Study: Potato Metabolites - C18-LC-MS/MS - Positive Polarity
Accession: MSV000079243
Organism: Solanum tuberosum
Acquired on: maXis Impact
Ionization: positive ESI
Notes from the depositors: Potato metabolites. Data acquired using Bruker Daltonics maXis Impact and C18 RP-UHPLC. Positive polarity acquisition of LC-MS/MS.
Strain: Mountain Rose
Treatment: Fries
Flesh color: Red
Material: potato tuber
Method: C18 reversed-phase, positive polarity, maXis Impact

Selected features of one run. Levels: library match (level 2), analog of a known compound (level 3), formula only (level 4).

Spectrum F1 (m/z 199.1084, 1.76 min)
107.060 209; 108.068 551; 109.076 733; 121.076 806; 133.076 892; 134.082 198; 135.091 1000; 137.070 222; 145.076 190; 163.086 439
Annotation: C9H15N2O3+; most likely C9H14N2O3 as [M+H]+. No structure assigned.
Structure candidates for C9H14N2O3 [M+H]+, most likely first: 2-Methyl-3-(2',3',4'-trihydroxybutyl)pyrazine, Cc1nccnc1CC(O)C(O)CO 36% | 4-(6-methylpyrazin-2-yl)butane-1,2,3-triol, Cc1cncc(CC(O)C(O)CO)n1 17% | none of these 47%
Peak formulas, by exact mass: 163.086 C9H11N2O+ (2 H2O lost) | 145.076 C9H9N2+ (3 H2O lost) | 137.070 C7H9N2O+ (C2H6O2 lost) | 135.091 C8H11N2+ (CH2O2 + H2O lost) | 133.076 C8H9N2+ (CH6O3 lost) | 121.076 C7H9N2+ (C2H6O3 lost) | 109.076 C6H9N2+ (C3H6O3 lost) | 108.068 C6H8N2+• | 107.060 C6H7N2+ (C3H8O3 lost)

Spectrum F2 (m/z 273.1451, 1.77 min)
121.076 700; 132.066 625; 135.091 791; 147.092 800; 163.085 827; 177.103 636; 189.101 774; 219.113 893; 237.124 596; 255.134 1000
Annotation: C12H21N2O5+; most likely C12H20N2O5 as [M+H]+. No structure assigned.
Structure candidates for C12H20N2O5 [M+H]+, most likely first: 4-[5-(3,4-dihydroxybutyl)pyrazin-2-yl]butane-1,2,3-triol, OCC(O)CCc1cnc(CC(O)C(O)CO)cn1 18% | none of these 82%
Peak formulas, by exact mass: 255.134 C12H19N2O4+ (H2O lost) | 237.124 C12H17N2O3+ (2 H2O lost) | 219.113 C12H15N2O2+ (3 H2O lost) | 189.101 C11H13N2O+ (CH8O4 lost) | 163.085 C9H11N2O+ (C3H10O4 lost) | 147.092 C9H11N2+ (C3H10O5 lost) | 135.091 C8H11N2+ (C4H10O5 lost) | 132.066 C5H10NO3+ (C7H11NO2 lost) | 121.076 C7H9N2+ (C5H12O5 lost)

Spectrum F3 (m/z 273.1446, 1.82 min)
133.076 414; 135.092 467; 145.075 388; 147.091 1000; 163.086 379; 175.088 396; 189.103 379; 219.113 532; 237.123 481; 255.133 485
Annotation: C12H21N2O5+; most likely C12H20N2O5 as [M+H]+. No structure assigned. Class: Diazines.
Structure candidates for C12H20N2O5 [M+H]+, most likely first: 4-[5-(3,4-dihydroxybutyl)pyrazin-2-yl]butane-1,2,3-triol, OCC(O)CCc1cnc(CC(O)C(O)CO)cn1 18% | none of these 82%
Peak formulas, by exact mass: 255.133 C12H19N2O4+ (H2O lost) | 237.123 C12H17N2O3+ (2 H2O lost) | 219.113 C12H15N2O2+ (3 H2O lost) | 189.103 C11H13N2O+ (CH8O4 lost) | 175.088 C10H11N2O+ (C2H10O4 lost) | 163.086 C9H11N2O+ (C3H10O4 lost) | 147.091 C9H11N2+ (C3H10O5 lost) | 145.075 C9H9N2+ (C3H12O5 lost) | 135.092 C8H11N2+ (C4H10O5 lost) | 133.076 C8H9N2+ (C4H12O5 lost)

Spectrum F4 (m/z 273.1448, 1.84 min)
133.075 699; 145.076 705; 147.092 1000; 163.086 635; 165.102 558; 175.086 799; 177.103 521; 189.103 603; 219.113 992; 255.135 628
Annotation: C12H21N2O5+; most likely C12H20N2O5 as [M+H]+. No structure assigned.
Structure candidates for C12H20N2O5 [M+H]+, most likely first: 4-[5-(3,4-dihydroxybutyl)pyrazin-2-yl]butane-1,2,3-triol, OCC(O)CCc1cnc(CC(O)C(O)CO)cn1 18% | none of these 82%
Peak formulas, by exact mass: 255.135 C12H19N2O4+ (H2O lost) | 219.113 C12H15N2O2+ (3 H2O lost) | 189.103 C11H13N2O+ (CH8O4 lost) | 177.103 C10H13N2O+ (C2H8O4 lost) | 175.086 C10H11N2O+ (C2H10O4 lost) | 165.102 C9H13N2O+ (C3H8O4 lost) | 163.086 C9H11N2O+ (C3H10O4 lost) | 147.092 C9H11N2+ (C3H10O5 lost) | 145.076 C9H9N2+ (C3H12O5 lost) | 133.075 C8H9N2+ (C4H12O5 lost)

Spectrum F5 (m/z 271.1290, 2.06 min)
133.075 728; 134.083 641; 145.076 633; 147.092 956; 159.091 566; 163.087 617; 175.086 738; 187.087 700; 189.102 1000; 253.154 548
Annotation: C12H19N2O5+; most likely C12H18N2O5 as [M+H]+. No structure assigned.
Structure candidates, most likely first: OCC(O)C=Cc1cnc(CC(O)C(O)CO)cn1 as [M+H]+ 43% | 4-[6-(2,3,4-trihydroxybutyl)pyrazin-2-yl]butane-1,2,3-triol, OCC(O)C(O)Cc1cncc(CC(O)C(O)CO)n1 as [M+H-H2O]+ 6% | none of these 51%
Peak formulas, by exact mass: 189.102 C11H13N2O+ (CH6O4 lost) | 187.087 C11H11N2O+ (CH8O4 lost) | 175.086 C10H11N2O+ (C2H8O4 lost) | 163.087 C9H11N2O+ (C3H8O4 lost) | 159.091 C10H11N2+ (C2H8O5 lost) | 147.092 C9H11N2+ (C3H8O5 lost) | 145.076 C9H9N2+ (C3H10O5 lost) | 134.083 C8H10N2+• | 133.075 C8H9N2+ (C4H10O5 lost)

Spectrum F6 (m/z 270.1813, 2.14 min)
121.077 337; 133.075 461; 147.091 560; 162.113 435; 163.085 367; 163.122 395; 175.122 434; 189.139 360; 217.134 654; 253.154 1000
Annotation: Tentative composition C13H24N3O3+.
Peak formulas, by exact mass: 253.154 C13H21N2O3+ (NH3 lost) | 217.134 C13H17N2O+ (2 H2O + NH3 lost) | 189.139 C12H17N2+ (CH7NO3 lost) | 175.122 C11H15N2+ (C2H9NO3 lost) | 163.122 C10H15N2+ (C3H9NO3 lost) | 162.113 C7H16NO3+ (C6H8N2 lost) | 147.091 C9H11N2+ (C4H13NO3 lost) | 133.075 C8H9N2+ (C5H15NO3 lost) | 121.077 C7H9N2+ (C6H15NO3 lost)

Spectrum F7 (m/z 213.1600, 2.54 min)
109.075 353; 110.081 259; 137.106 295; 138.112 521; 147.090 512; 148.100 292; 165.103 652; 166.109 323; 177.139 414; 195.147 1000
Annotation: C11H21N2O2+; most likely C11H20N2O2 as [M+H]+. No structure assigned. Class: Azoles.
Peak formulas, by exact mass: 195.147 C11H19N2O+ (H2O lost) | 177.139 C11H17N2+ (2 H2O lost) | 165.103 C9H13N2O+ (C2H8O lost) | 148.100 C9H12N2+• | 147.090 C9H11N2+ (C2H10O2 lost) | 137.106 C8H13N2+ (C3H8O2 lost) | 109.075 C6H9N2+ (C5H12O2 lost)

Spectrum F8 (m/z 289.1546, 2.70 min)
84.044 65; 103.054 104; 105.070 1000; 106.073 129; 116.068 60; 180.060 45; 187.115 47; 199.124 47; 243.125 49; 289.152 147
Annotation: C16H21N2O3+; most likely C16H20N2O3 as [M+H]+. No structure assigned.
Peak formulas, by exact mass: 289.152 C16H21N2O3+ (precursor) | 199.124 C13H15N2+ (C3H6O3 lost) | 105.070 C8H9+ (C8H12N2O3 lost) | 103.054 C8H7+ (C8H14N2O3 lost) | 84.044 C4H6NO+

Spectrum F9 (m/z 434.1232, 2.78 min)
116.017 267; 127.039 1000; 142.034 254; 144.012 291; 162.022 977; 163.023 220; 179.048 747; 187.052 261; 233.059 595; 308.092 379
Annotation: C16H24N3O9S+; most likely C16H23N3O9S as [M+H]+. No structure assigned.
Peak formulas, by exact mass: 187.052 C7H11N2O2S+ | 162.022 C5H8NO3S+ | 144.012 C5H6NO2S+ | 142.034 C2H8NO6+ | 127.039 C6H7O3+ | 116.017 C4H6NOS+

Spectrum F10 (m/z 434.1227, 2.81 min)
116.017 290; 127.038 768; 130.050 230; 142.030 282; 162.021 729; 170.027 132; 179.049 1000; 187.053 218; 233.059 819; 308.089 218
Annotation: C16H24N3O9S+; most likely C16H23N3O9S as [M+H]+. No structure assigned.
Peak formulas, by exact mass: 170.027 C7H8NO2S+ | 162.021 C5H8NO3S+ | 130.050 C5H8NO3+ | 127.038 C6H7O3+ | 116.017 C4H6NOS+

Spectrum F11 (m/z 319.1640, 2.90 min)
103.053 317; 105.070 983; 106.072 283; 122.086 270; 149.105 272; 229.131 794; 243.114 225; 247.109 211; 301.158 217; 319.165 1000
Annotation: Unknown.

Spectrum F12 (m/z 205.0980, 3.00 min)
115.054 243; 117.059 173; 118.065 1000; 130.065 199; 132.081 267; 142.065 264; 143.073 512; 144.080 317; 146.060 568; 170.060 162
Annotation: C11H12N2O2, seen as [M+H]+. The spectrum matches Tryptophan, NC(Cc1c[nH]c2ccccc12)C(=O)O (MSI level 2).
Peak formulas, by exact mass: 170.060 C11H8NO+ (H2O + NH3 lost) | 146.060 C9H8NO+ (C2H5NO lost) | 144.080 C10H10N+ (CH3NO2 lost) | 143.073 C10H9N+• | 142.065 C10H8N+ (CH5NO2 lost) | 132.081 C9H10N+ from *Cc1c[nH]c2ccccc12 | 130.065 C9H8N+ indolylmethyl (quinolinium) | 118.065 C8H8N+ from *c1c[nH]c2ccccc12 | 115.054 C9H7+ (C2H6N2O2 lost)

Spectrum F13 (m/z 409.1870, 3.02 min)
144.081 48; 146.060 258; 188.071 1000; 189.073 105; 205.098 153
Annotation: Composition C22H25N4O4+; not identified further. Class: Indoles and derivatives.
Structure candidates for C11H12N2O2 [2M+H]+, most likely first: Tryptophan, NC(Cc1c[nH]c2ccccc12)C(=O)O 30% | none of these 70%
Peak formulas, by exact mass: 205.098 C11H13N2O2+ | 188.071 C11H10NO2+ | 146.060 C9H8NO+ | 144.081 C10H10N+

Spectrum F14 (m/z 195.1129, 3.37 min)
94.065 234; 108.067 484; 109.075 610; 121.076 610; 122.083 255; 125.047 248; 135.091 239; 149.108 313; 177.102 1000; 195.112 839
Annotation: Composition C10H15N2O2+; not identified further. Class: Carboxylic acids and derivatives.
Peak formulas, by exact mass: 195.112 C10H15N2O2+ (precursor) | 177.102 C10H13N2O+ (H2O lost) | 149.108 C9H13N2+ (CH2O2 lost) | 135.091 C8H11N2+ (C2H4O2 lost) | 125.047 C6H7NO2+• | 122.083 C7H10N2+• | 121.076 C7H9N2+ (C3H6O2 lost) | 109.075 C6H9N2+ (C4H6O2 lost) | 108.067 C6H8N2+• | 94.065 C6H8N+ (C4H7NO2 lost)

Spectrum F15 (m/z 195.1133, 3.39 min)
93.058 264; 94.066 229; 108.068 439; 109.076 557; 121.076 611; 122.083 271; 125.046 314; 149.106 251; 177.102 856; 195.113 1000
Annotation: C10H15N2O2+; most likely C10H14N2O2 as [M+H]+. No structure assigned.
Peak formulas, by exact mass: 195.113 C10H15N2O2+ (precursor) | 177.102 C10H13N2O+ (H2O lost) | 149.106 C9H13N2+ (CH2O2 lost) | 125.046 C6H7NO2+• | 122.083 C7H10N2+• | 121.076 C7H9N2+ (C3H6O2 lost) | 109.076 C6H9N2+ (C4H6O2 lost) | 108.068 C6H8N2+• | 94.066 C6H8N+ (C4H7NO2 lost) | 93.058 C6H7N+•

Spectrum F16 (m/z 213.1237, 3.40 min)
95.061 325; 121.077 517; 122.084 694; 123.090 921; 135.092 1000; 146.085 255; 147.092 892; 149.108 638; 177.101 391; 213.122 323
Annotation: C10H17N2O3+; most likely C10H16N2O3 as [M+H]+. No structure assigned. Class: Diazines.
Structure candidates for C10H16N2O3 [M+H]+, most likely first: 4-(5,6-dimethylpyrazin-2-yl)butane-1,2,3-triol, Cc1ncc(CC(O)C(O)CO)nc1C 13% | Cc1cnc(C)c(CC(O)C(O)CO)n1 (in silico) 6% | Cc1cnc(CC(O)C(O)CO)c(C)n1 (in silico) 3% | none of these 78%
Peak formulas, by exact mass: 213.122 C10H17N2O3+ (precursor) | 177.101 C10H13N2O+ (2 H2O lost) | 149.108 C9H13N2+ (CH2O2 + H2O lost) | 147.092 C9H11N2+ (CH6O3 lost) | 146.085 C9H10N2+• | 135.092 C8H11N2+ (C2H6O3 lost) | 122.084 C7H10N2+• | 121.077 C7H9N2+ (C3H8O3 lost) | 95.061 C5H7N2+ (C5H10O3 lost)

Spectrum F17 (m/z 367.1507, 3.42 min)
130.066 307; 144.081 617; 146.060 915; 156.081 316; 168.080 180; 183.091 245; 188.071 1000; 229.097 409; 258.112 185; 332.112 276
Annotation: [M+H]+, C17H22N2O7, c1cccc2c1c(CC(N)C(=O)O)cn2C1OC(CO)C(O)C(O)C1O, 1-beta-D-Glucopyranosyl-L-tryptophan [level 2].
Peak formulas, by exact mass: 332.112 C17H18NO6+ (H2O + NH3 lost) | 258.112 C15H16NO3+ (C2H7NO4 lost) | 229.097 C13H13N2O2+ (C4H10O5 lost) | 188.071 C11H10NO2+ (C6H13NO5 lost) | 183.091 C12H11N2+ (C5H12O7 lost) | 168.080 C12H10N+ (C5H13NO7 lost) | 156.081 C11H10N+ | 146.060 C9H8NO+ | 144.081 C10H10N+ | 130.066 C9H8N+ indolylmethyl (quinolinium)

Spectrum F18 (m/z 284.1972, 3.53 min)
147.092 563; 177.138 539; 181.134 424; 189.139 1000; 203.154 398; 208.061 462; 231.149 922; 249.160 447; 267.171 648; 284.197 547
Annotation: C14H26N3O3+; most likely C14H25N3O3 as [M+H]+. No structure assigned.
Peak formulas, by exact mass: 284.197 C14H26N3O3+ (precursor) | 267.171 C14H23N2O3+ (NH3 lost) | 249.160 C14H21N2O2+ (H2O + NH3 lost) | 231.149 C14H19N2O+ (2 H2O + NH3 lost) | 203.154 C13H19N2+ (CH7NO3 lost) | 189.139 C12H17N2+ (C2H9NO3 lost) | 181.134 C10H17N2O+ (C4H9NO2 lost) | 177.138 C11H17N2+ (C3H9NO3 lost) | 147.092 C9H11N2+ (C5H15NO3 lost)

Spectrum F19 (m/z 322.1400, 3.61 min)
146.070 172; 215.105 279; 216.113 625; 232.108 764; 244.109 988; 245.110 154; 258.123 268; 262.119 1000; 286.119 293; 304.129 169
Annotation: C15H20N3O5+; most likely C15H19N3O5 as [M+H]+. No structure assigned.
Peak formulas, by exact mass: 304.129 C15H18N3O4+ (H2O lost) | 286.119 C15H16N3O3+ (2 H2O lost) | 262.119 C13H16N3O3+ (C2H4O2 lost) | 258.123 C14H16N3O2+ (CH2O2 + H2O lost) | 232.108 C12H14N3O2+ (C3H6O3 lost) | 216.113 C12H14N3O+ (C3H6O4 lost) | 146.070 C8H8N3+ (C7H12O5 lost)

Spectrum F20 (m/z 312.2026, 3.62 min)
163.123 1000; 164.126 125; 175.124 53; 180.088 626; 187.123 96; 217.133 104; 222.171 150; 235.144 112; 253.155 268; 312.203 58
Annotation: Ion C14H26N5O3+; neutral C14H25N5O3, RDBE 5; structure open.
Peak formulas, by exact mass: 312.203 C14H26N5O3+ (precursor) | 253.155 C13H21N2O3+ (CH5N3 lost) | 235.144 C13H19N2O2+ (CH7N3O lost) | 222.171 C11H20N5+ (C3H6O3 lost) | 217.133 C13H17N2O+ (CH9N3O2 lost) | 187.123 C12H15N2+ (C2H11N3O3 lost) | 180.088 C7H10N5O+ (C7H16O2 lost) | 163.123 C10H15N2+ (C4H11N3O3 lost)

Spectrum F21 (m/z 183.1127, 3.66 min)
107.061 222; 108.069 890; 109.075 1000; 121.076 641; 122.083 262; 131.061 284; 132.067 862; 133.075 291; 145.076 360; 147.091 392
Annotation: C9H15N2O2+; most likely C9H14N2O2 as [M+H]+. No structure assigned.
Peak formulas, by exact mass: 147.091 C9H11N2+ (2 H2O lost) | 133.075 C8H9N2+ (CH6O2 lost) | 132.067 C8H8N2+• | 131.061 C8H7N2+ (CH8O2 lost) | 122.083 C7H10N2+• | 121.076 C7H9N2+ (C2H6O2 lost) | 109.075 C6H9N2+ (C3H6O2 lost) | 108.069 C6H8N2+• | 107.061 C6H7N2+ (C3H8O2 lost)

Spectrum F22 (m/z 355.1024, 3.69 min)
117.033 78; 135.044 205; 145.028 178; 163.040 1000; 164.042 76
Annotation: [M+H]+ of Chlorogenic Acid (C16H18O9); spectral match. c1cc(O)c(O)cc1C=CC(=O)OC1CC(O)(C(=O)O)CC(O)C1O The isomer Cryptochlorogenic acid (O=C(C=Cc1ccc(O)c(O)c1)OC1C(O)CC(O)(C(=O)O)CC1O) fits about as well.
Peak formulas, by exact mass: 163.040 C9H7O3+ (C7H12O6 lost) | 145.028 C9H5O2+ | 135.044 C8H7O2+ | 117.033 C8H5O+

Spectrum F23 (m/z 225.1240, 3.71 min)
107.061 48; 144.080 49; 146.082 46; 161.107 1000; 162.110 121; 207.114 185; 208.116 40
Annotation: C11H17N2O3+; most likely C11H16N2O3 as [M+H]+. No structure assigned.
Peak formulas, by exact mass: 207.114 C11H15N2O2+ (H2O lost) | 161.107 C10H13N2+ (CH2O2 + H2O lost) | 146.082 C6H12NO3+ (C5H5N lost) | 144.080 C10H10N+ (CH7NO3 lost) | 107.061 C6H7N2+ (C5H10O3 lost)

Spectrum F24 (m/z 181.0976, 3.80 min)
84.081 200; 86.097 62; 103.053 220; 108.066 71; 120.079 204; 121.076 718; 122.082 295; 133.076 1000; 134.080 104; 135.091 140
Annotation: Tentative composition C9H13N2O2+.
Peak formulas, by exact mass: 135.091 C8H11N2+ (CH2O2 lost) | 133.076 C8H9N2+ (CH4O2 lost) | 122.082 C7H10N2+• | 121.076 C7H9N2+ (C2H4O2 lost) | 120.079 C8H10N+ (CH3NO2 lost) | 103.053 C8H7+ (CH6N2O2 lost) | 84.081 C5H10N+ (C4H3NO2 lost)

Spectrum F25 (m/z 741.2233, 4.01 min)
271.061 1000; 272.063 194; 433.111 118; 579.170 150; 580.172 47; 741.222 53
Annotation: Composition C33H41O19+; not identified further.
Structure candidates, most likely first: Pelargonidin 3-robinobioside-5-glucoside, CC1OC(OCC2OC(Oc3cc4c(OC5OC(CO)C(O)C(O)C5O)cc(O)cc4[o+]c3-c3ccc(O)cc3)C(O)C(O)C2O)C(O)C(O)C1O as [M]+ 15% | CC1OC(OC2C(Oc3cc(O)c4c(=O)cc(-c5ccc(OC6OC(CO)C(O)C(O)C6O)cc5)oc4c3)OC(CO)C(O)C2O)C(O)C(O)C1O as [M+H]+ 6% | CC1OC(OCC2OC(Oc3cc4c(O)cc(OC5OC(CO)C(O)C(O)C5O)cc4[o+]c3-c3ccc(O)cc3)C(O)C(O)C2O)C(O)C(O)C1O as [M]+ 3% | none of these 76%
Peak formulas, by exact mass: 741.222 C33H41O19+ (precursor) | 579.170 C27H31O14+ (C6H10O5 lost) | 433.111 C21H21O10+ | 271.061 C15H11O5+

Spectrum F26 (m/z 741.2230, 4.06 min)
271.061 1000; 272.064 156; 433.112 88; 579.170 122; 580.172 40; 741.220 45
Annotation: Composition C33H41O19+; not identified further.
Structure candidates, most likely first: Pelargonidin 3-robinobioside-5-glucoside, CC1OC(OCC2OC(Oc3cc4c(OC5OC(CO)C(O)C(O)C5O)cc(O)cc4[o+]c3-c3ccc(O)cc3)C(O)C(O)C2O)C(O)C(O)C1O as [M]+ 15% | CC1OC(OC2C(Oc3cc(O)c4c(=O)cc(-c5ccc(OC6OC(CO)C(O)C(O)C6O)cc5)oc4c3)OC(CO)C(O)C2O)C(O)C(O)C1O as [M+H]+ 6% | CC1OC(OCC2OC(Oc3cc4c(O)cc(OC5OC(CO)C(O)C(O)C5O)cc4[o+]c3-c3ccc(O)cc3)C(O)C(O)C2O)C(O)C(O)C1O as [M]+ 3% | none of these 76%
Peak formulas, by exact mass: 741.220 C33H41O19+ (precursor) | 579.170 C27H31O14+ (C6H10O5 lost) | 433.112 C21H21O10+ | 271.061 C15H11O5+

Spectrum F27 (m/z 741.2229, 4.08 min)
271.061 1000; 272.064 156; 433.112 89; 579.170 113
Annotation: Composition C33H41O19+; not identified further. Class: Flavonoids.
Structure candidates, most likely first: Pelargonidin 3-robinobioside-5-glucoside, CC1OC(OCC2OC(Oc3cc4c(OC5OC(CO)C(O)C(O)C5O)cc(O)cc4[o+]c3-c3ccc(O)cc3)C(O)C(O)C2O)C(O)C(O)C1O as [M]+ 15% | CC1OC(OC2C(Oc3cc(O)c4c(=O)cc(-c5ccc(OC6OC(CO)C(O)C(O)C6O)cc5)oc4c3)OC(CO)C(O)C2O)C(O)C(O)C1O as [M+H]+ 6% | CC1OC(OCC2OC(Oc3cc4c(O)cc(OC5OC(CO)C(O)C(O)C5O)cc4[o+]c3-c3ccc(O)cc3)C(O)C(O)C2O)C(O)C(O)C1O as [M]+ 3% | none of these 76%
Peak formulas, by exact mass: 579.170 C27H31O14+ (C6H10O5 lost) | 433.112 C21H21O10+ | 271.061 C15H11O5+

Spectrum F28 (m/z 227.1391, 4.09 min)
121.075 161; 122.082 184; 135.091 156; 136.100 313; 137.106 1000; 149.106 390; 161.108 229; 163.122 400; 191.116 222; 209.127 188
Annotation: C11H19N2O3+; most likely C11H18N2O3 as [M+H]+. No structure assigned. Class: Diazines.
Peak formulas, by exact mass: 209.127 C11H17N2O2+ (H2O lost) | 191.116 C11H15N2O+ (2 H2O lost) | 163.122 C10H15N2+ (CH2O2 + H2O lost) | 149.106 C9H13N2+ (C2H6O3 lost) | 137.106 C8H13N2+ (C3H6O3 lost) | 136.100 C8H12N2+• | 135.091 C8H11N2+ (C3H8O3 lost) | 122.082 C7H10N2+• | 121.075 C7H9N2+ (C4H10O3 lost)

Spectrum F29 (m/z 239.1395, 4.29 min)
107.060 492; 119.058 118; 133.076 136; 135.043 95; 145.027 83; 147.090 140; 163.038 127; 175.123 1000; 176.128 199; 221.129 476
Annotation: C12H19N2O3+; most likely C12H18N2O3 as [M+H]+. No structure assigned.
Peak formulas, by exact mass: 221.129 C12H17N2O2+ (H2O lost) | 175.123 C11H15N2+ (CH2O2 + H2O lost) | 135.043 C8H7O2+ (C4H12N2O lost) | 133.076 C8H9N2+ (C4H10O3 lost) | 107.060 C6H7N2+ (C6H12O3 lost)

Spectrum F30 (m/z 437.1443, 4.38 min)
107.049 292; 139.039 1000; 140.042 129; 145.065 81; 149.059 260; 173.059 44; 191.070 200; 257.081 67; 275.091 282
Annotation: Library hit: OCC1OC(Oc2cc(O)c3c(c2)OC(c2ccc(O)cc2)C(O)C3)C(O)C(O)C1O; C21H24O10; [M+H]+. No standard was run, so an isomer is possible.
Peak formulas, by exact mass: 275.091 C15H15O5+ (C6H10O5 lost) | 257.081 C15H13O4+ (C6H12O6 lost) | 191.070 C11H11O3+ | 173.059 C11H9O2+ | 149.059 C9H9O2+ | 145.065 C10H9O+ | 139.039 C7H7O3+ | 107.049 C7H7O+
